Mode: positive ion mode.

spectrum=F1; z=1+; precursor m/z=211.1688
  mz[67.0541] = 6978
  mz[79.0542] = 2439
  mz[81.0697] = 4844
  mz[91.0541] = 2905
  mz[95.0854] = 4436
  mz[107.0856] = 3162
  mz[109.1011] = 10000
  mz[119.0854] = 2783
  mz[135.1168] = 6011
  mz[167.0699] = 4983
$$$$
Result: Likely formula C13H22O2 ([M+H]+, ion C13H23O2+). Estimated probability 0.79. It comes off at 377 s. CE 60.
Assigned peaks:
  m/z 67.0541 C5H7+
  m/z 79.0542 C6H7+
  m/z 81.0697 C6H9+
  m/z 91.0541 C7H7+
  m/z 95.0854 C7H11+
  m/z 107.0856 C8H11+
  m/z 109.1011 C8H13+
  m/z 135.1168 C10H15+ (C3H8O2 lost)

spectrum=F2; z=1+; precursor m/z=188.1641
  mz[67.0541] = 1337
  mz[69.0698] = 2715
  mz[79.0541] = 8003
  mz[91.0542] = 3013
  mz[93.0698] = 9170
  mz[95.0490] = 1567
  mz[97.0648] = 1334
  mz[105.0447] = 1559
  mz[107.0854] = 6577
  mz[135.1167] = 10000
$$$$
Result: Ion formula C10H22NO2+; adduct and structure open. Estimated probability 1.00. It comes off at 378 s. CE 60.
Assigned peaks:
  m/z 67.0541 C5H7+
  m/z 69.0698 C5H9+
  m/z 79.0541 C6H7+
  m/z 91.0542 C7H7+ (C3H15NO2 lost)
  m/z 93.0698 C7H9+ (C3H13NO2 lost)
  m/z 95.0490 C6H7O+ (C4H15NO lost)
  m/z 97.0648 C6H9O+ (C4H13NO lost)
  m/z 107.0854 C8H11+ (C2H11NO2 lost)
  m/z 135.1167 C10H15+ (2 H2O + NH3 lost)

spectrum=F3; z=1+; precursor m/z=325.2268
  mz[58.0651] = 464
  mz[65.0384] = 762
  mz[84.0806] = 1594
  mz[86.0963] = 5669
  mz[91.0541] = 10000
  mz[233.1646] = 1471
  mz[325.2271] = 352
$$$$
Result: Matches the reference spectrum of Denatonium. Formula C21H29N2O, ion [M]+, structure CC[N+](CC)(CC(=O)Nc1c(C)cccc1C)Cc1ccccc1. Compound class: Carboxylic acids and derivatives. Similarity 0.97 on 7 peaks. It comes off at 378 s. CE 60.
Assigned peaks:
  m/z 58.0651 C3H8N+
  m/z 65.0384 C5H5+
  m/z 84.0806 C5H10N+
  m/z 86.0963 C5H12N+
  m/z 91.0541 C7H7+ benzyl/tropylium
  m/z 233.1646 C14H21N2O+ (C7H8 lost)
  m/z 325.2271 precursor

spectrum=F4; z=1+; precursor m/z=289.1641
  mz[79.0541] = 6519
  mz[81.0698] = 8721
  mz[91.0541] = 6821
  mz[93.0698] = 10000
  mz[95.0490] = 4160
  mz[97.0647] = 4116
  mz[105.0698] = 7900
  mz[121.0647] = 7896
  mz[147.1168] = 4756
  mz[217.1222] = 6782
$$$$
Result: Likely formula C14H24O6 ([M+H]+, ion C14H25O6+). Estimated probability 0.93. It comes off at 379 s. CE 60.
Possible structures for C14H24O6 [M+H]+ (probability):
  0.30 3,10-dihydroxy-4,9-dimethyldodec-6-enedioic acid, CC(CC=CCC(C)C(O)CC(=O)O)C(O)CC(=O)O
  0.70 none of these
Assigned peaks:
  m/z 79.0541 C6H7+
  m/z 81.0698 C6H9+
  m/z 91.0541 C7H7+
  m/z 93.0698 C7H9+
  m/z 95.0490 C6H7O+
  m/z 97.0647 C6H9O+
  m/z 105.0698 C8H9+
  m/z 121.0647 C8H9O+
  m/z 147.1168 C11H15+
  m/z 217.1222 C14H17O2+ (H8O4 lost)

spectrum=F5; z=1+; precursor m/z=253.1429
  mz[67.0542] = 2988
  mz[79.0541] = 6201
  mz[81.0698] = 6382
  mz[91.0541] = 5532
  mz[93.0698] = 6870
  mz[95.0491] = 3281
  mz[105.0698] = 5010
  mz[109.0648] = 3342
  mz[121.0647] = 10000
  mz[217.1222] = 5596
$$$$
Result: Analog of 12-hydroxyjasmonic acid (O=C(O)CC1CCC(=O)C1CC=CCCO); mass difference +26.0157, +C2H2. So [M+H]+ of C14H20O4. The scaffold is a hypothesis. It comes off at 380 s. CE 60.
Assigned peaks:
  m/z 79.0541 C6H7+
  m/z 81.0698 C6H9+
  m/z 91.0541 C7H7+
  m/z 93.0698 C7H9+
  m/z 95.0491 C6H7O+
  m/z 105.0698 C8H9+
  m/z 109.0648 C7H9O+
  m/z 121.0647 C8H9O+
  m/z 217.1222 C14H17O2+ (2 H2O lost)

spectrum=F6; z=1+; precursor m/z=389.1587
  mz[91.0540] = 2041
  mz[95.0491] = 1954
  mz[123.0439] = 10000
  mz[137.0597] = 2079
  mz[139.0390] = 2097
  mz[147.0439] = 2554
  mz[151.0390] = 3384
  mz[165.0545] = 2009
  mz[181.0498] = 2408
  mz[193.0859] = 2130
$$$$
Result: Ion formula C21H25O7+; adduct and structure open. Estimated probability 0.98. It comes off at 383 s. CE 60.
Assigned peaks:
  m/z 91.0540 C7H7+
  m/z 95.0491 C6H7O+
  m/z 123.0439 C7H7O2+
  m/z 137.0597 C8H9O2+
  m/z 139.0390 C7H7O3+
  m/z 147.0439 C9H7O2+
  m/z 151.0390 C8H7O3+
  m/z 165.0545 C9H9O3+
  m/z 181.0498 C9H9O4+
  m/z 193.0859 C11H13O3+

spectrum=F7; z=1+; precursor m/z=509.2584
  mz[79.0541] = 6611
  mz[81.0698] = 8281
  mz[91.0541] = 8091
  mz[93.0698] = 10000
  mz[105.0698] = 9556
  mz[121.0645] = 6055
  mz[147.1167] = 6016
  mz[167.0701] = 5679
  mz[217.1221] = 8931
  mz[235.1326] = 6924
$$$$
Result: Ion C23H41O12+; neutral C23H40O12, RDBE 4; structure open. It comes off at 386 s. CE 60.
Assigned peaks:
  m/z 79.0541 C6H7+
  m/z 81.0698 C6H9+
  m/z 91.0541 C7H7+
  m/z 93.0698 C7H9+
  m/z 105.0698 C8H9+
  m/z 121.0645 C8H9O+
  m/z 147.1167 C11H15+
  m/z 167.0701 C9H11O3+
  m/z 217.1221 C14H17O2+
  m/z 235.1326 C14H19O3+

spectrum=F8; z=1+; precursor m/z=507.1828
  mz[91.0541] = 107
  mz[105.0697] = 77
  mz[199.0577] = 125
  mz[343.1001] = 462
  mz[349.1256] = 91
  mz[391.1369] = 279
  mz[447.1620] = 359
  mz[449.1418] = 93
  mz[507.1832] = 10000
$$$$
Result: Likely formula C23H32O11 ([M+Na]+, ion C23H32NaO11+). Class: Saccharolipids. Estimated probability 0.99. It comes off at 387 s. CE 60.
Possible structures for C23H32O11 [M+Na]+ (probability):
  0.12 C=CCc1ccc(OC2OC(COC(=O)CC(C)(O)CC(=O)OC)C(O)C(O)C2O)c(OC)c1 (in silico)
  0.88 none of these
Assigned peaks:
  m/z 91.0541 C7H7+
  m/z 105.0697 C8H9+
  m/z 199.0577 C7H12NaO5+
  m/z 343.1001 C13H20NaO9+
  m/z 349.1256 C16H22NaO7+
  m/z 391.1369 C18H24NaO8+
  m/z 447.1620 C21H28NaO9+ (C2H4O2 lost)
  m/z 449.1418 C20H26NaO10+ (C3H6O lost)
  m/z 507.1832 precursor

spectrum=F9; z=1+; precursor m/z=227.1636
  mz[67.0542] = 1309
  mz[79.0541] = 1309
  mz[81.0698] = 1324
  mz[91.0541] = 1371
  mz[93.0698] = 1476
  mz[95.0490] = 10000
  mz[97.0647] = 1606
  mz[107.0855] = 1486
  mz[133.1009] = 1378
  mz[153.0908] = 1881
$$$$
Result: Likely formula C13H22O3 ([M+H]+, ion C13H23O3+). Estimated probability 0.92. It comes off at 388 s. CE 60.
Assigned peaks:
  m/z 67.0542 C5H7+
  m/z 79.0541 C6H7+
  m/z 81.0698 C6H9+
  m/z 91.0541 C7H7+
  m/z 93.0698 C7H9+
  m/z 95.0490 C6H7O+
  m/z 97.0647 C6H9O+
  m/z 107.0855 C8H11+
  m/z 133.1009 C10H13+ (C3H10O3 lost)
  m/z 153.0908 C9H13O2+ (C4H10O lost)

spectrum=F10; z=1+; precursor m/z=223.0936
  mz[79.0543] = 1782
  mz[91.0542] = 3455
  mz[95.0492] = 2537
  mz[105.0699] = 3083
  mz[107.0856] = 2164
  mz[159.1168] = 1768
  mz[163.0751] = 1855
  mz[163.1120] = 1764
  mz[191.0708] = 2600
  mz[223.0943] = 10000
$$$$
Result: Ion formula C10H16NaO4+; adduct and structure open. Another ion of the same compound would help confirm this. Estimated probability 0.96. It comes off at 388 s. CE 60.
Assigned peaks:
  m/z 79.0543 C6H7+
  m/z 91.0542 C7H7+
  m/z 95.0492 C6H7O+
  m/z 105.0699 C8H9+
  m/z 107.0856 C8H11+
  m/z 163.0751 C10H11O2+ (H5NaO2 lost)
  m/z 223.0943 precursor

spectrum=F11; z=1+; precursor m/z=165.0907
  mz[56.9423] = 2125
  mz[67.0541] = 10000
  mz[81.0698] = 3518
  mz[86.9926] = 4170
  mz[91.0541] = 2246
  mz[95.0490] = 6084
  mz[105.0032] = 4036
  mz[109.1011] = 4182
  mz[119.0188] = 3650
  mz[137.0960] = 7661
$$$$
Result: Ion formula C10H13O2+; adduct and structure open. Estimated probability 1.00. It comes off at 388 s. CE 60.
Assigned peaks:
  m/z 67.0541 C5H7+ (C5H6O2 lost)
  m/z 81.0698 C6H9+ (C4H4O2 lost)
  m/z 91.0541 C7H7+ (C3H6O2 lost)
  m/z 95.0490 C6H7O+ (C4H6O lost)
  m/z 109.1011 C8H13+ (C2O2 lost)
  m/z 137.0960 C9H13O+ (CO lost)

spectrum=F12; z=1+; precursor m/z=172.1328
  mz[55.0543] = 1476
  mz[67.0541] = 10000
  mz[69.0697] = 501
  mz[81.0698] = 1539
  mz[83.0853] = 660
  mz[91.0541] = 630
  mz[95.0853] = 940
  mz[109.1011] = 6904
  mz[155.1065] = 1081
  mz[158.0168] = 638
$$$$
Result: Ion formula C9H18NO2+; adduct and structure open. Estimated probability 1.00. It comes off at 389 s. CE 60.
Assigned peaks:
  m/z 55.0543 C4H7+
  m/z 67.0541 C5H7+
  m/z 69.0697 C5H9+
  m/z 81.0698 C6H9+ (C3H9NO2 lost)
  m/z 83.0853 C6H11+ (C3H7NO2 lost)
  m/z 91.0541 C7H7+ (C2H11NO2 lost)
  m/z 95.0853 C7H11+ (C2H7NO2 lost)
  m/z 109.1011 C8H13+ (CH5NO2 lost)
  m/z 155.1065 C9H15O2+ (NH3 lost)

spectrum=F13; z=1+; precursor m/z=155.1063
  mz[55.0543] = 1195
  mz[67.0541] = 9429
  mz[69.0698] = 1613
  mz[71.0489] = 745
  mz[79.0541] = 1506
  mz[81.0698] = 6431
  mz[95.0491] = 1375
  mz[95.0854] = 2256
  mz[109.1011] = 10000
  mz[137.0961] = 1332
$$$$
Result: Likely formula C9H14O2 ([M+H]+, ion C9H15O2+). Estimated probability 0.82. It comes off at 389 s. CE 60.
Assigned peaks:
  m/z 55.0543 C4H7+
  m/z 67.0541 C5H7+ (C4H8O2 lost)
  m/z 69.0698 C5H9+ (C4H6O2 lost)
  m/z 71.0489 C4H7O+ (C5H8O lost)
  m/z 79.0541 C6H7+ (C3H8O2 lost)
  m/z 81.0698 C6H9+ (C3H6O2 lost)
  m/z 95.0491 C6H7O+ (C3H8O lost)
  m/z 95.0854 C7H11+ (C2H4O2 lost)
  m/z 109.1011 C8H13+ (CH2O2 lost)
  m/z 137.0961 C9H13O+ (H2O lost)

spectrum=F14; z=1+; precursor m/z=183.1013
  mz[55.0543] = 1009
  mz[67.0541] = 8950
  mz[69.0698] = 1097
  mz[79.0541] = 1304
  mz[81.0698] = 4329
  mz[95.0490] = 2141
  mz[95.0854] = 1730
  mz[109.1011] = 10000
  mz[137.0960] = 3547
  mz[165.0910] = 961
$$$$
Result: Likely formula C10H14O3 ([M+H]+, ion C10H15O3+). Estimated probability 0.74. It comes off at 390 s. CE 60.
Assigned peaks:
  m/z 55.0543 C4H7+
  m/z 67.0541 C5H7+
  m/z 69.0698 C5H9+
  m/z 79.0541 C6H7+
  m/z 81.0698 C6H9+
  m/z 95.0490 C6H7O+ (C4H8O2 lost)
  m/z 95.0854 C7H11+ (C3H4O3 lost)
  m/z 109.1011 C8H13+ (C2H2O3 lost)
  m/z 137.0960 C9H13O+ (CH2O2 lost)
  m/z 165.0910 C10H13O2+ (H2O lost)

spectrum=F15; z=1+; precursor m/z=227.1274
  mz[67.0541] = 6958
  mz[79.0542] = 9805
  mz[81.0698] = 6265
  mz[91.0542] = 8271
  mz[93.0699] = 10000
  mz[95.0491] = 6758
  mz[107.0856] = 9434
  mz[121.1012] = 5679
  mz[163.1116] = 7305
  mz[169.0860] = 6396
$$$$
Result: Likely formula C12H18O4 ([M+H]+, ion C12H19O4+). Estimated probability 0.83. It comes off at 392 s. CE 60.
Possible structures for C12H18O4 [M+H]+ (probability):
  0.11 5-[4-(5-oxooxolan-2-yl)butyl]oxolan-2-one, O=C1CCC(CCCCC2CCC(=O)O2)O1
  0.89 none of these
Assigned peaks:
  m/z 67.0541 C5H7+
  m/z 79.0542 C6H7+
  m/z 81.0698 C6H9+
  m/z 91.0542 C7H7+
  m/z 93.0699 C7H9+
  m/z 95.0491 C6H7O+
  m/z 107.0856 C8H11+
  m/z 121.1012 C9H13+
  m/z 163.1116 C11H15O+ (CH2O2 + H2O lost)
  m/z 169.0860 C9H13O3+ (C3H6O lost)

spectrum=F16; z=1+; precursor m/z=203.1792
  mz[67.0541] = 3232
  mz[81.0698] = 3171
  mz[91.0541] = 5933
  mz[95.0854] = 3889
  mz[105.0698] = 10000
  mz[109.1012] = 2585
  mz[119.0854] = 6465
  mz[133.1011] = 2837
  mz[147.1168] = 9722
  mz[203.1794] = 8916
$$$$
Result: Ion formula C15H23+; adduct and structure open. Estimated probability 1.00. It comes off at 392 s. CE 60.
Assigned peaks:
  m/z 67.0541 C5H7+
  m/z 81.0698 C6H9+
  m/z 91.0541 C7H7+
  m/z 95.0854 C7H11+
  m/z 105.0698 C8H9+ (C7H14 lost)
  m/z 109.1012 C8H13+ (C7H10 lost)
  m/z 119.0854 C9H11+ (C6H12 lost)
  m/z 133.1011 C10H13+ (C5H10 lost)
  m/z 147.1168 C11H15+ (C4H8 lost)
  m/z 203.1794 precursor

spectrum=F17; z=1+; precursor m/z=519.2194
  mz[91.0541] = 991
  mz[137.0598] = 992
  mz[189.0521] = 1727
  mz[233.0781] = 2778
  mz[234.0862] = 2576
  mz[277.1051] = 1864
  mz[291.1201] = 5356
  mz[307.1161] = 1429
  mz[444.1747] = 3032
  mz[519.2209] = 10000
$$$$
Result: Likely formula C25H36O10 ([M+Na]+, ion C25H36NaO10+). Estimated probability 0.99. It comes off at 393 s. CE 60.
Assigned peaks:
  m/z 91.0541 C7H7+
  m/z 137.0598 C8H9O2+
  m/z 189.0521 C9H10NaO3+
  m/z 233.0781 C11H14NaO4+
  m/z 234.0862 C11H15NaO4+•
  m/z 277.1051 C13H18NaO5+
  m/z 291.1201 C14H20NaO5+
  m/z 444.1747 C22H29NaO8+•
  m/z 519.2209 precursor

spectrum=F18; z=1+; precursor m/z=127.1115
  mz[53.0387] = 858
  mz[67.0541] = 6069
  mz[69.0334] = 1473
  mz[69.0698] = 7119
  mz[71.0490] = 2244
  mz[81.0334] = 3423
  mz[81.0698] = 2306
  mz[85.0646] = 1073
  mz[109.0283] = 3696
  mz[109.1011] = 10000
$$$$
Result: Ion formula C8H15O+; adduct and structure open. Estimated probability 1.00. It comes off at 394 s. CE 60.
Possible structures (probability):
  0.06 5-hydroxyoctan-2-one, CCCC(O)CCC(C)=O as [M+H-H2O]+
  0.04 5-Octen-2-one, CCC=CCCC(C)=O as [M+H]+
  0.90 none of these
Assigned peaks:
  m/z 53.0387 C4H5+ (C4H10O lost)
  m/z 67.0541 C5H7+ (C3H8O lost)
  m/z 69.0334 C4H5O+ (C4H10 lost)
  m/z 69.0698 C5H9+ (C3H6O lost)
  m/z 71.0490 C4H7O+ (C4H8 lost)
  m/z 81.0698 C6H9+ (C2H6O lost)
  m/z 85.0646 C5H9O+ (C3H6 lost)
  m/z 109.1011 C8H13+ (H2O lost)

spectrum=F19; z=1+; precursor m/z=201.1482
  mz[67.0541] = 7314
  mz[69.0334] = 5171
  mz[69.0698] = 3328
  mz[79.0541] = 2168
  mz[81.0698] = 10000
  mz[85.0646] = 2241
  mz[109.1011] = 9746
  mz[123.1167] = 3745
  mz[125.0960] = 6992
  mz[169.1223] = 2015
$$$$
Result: Likely formula C11H20O3 ([M+H]+, ion C11H21O3+). Estimated probability 0.95. It comes off at 396 s. CE 60.
Assigned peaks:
  m/z 67.0541 C5H7+
  m/z 69.0334 C4H5O+
  m/z 69.0698 C5H9+
  m/z 79.0541 C6H7+
  m/z 81.0698 C6H9+
  m/z 85.0646 C5H9O+
  m/z 109.1011 C8H13+ (C3H8O3 lost)
  m/z 123.1167 C9H15+ (C2H6O3 lost)
  m/z 125.0960 C8H13O+ (C3H8O2 lost)
  m/z 169.1223 C10H17O2+ (CH4O lost)

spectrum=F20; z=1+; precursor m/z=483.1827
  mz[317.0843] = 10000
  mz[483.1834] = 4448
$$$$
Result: Likely formula C21H32O11 ([M+Na]+, ion C21H32NaO11+). Estimated probability 0.99. It comes off at 397 s. CE 60.
Possible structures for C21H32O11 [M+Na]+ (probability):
  0.16 C=C(C)C1CC=C(C(=O)OC2OC(COC3OCC(O)C(O)C3O)C(O)C(O)C2O)CC1
  0.04 CC1(C)C2CC=C(C(=O)OC3OC(COC4OCC(O)C(O)C4O)C(O)C(O)C3O)C1C2
  0.80 none of these
Assigned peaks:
  m/z 317.0843 C11H18NaO9+
  m/z 483.1834 precursor

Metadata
Mass spectrometer: Thermo Q Exactive Orbitrap
Method: positive mode
Run type: pooled QC
This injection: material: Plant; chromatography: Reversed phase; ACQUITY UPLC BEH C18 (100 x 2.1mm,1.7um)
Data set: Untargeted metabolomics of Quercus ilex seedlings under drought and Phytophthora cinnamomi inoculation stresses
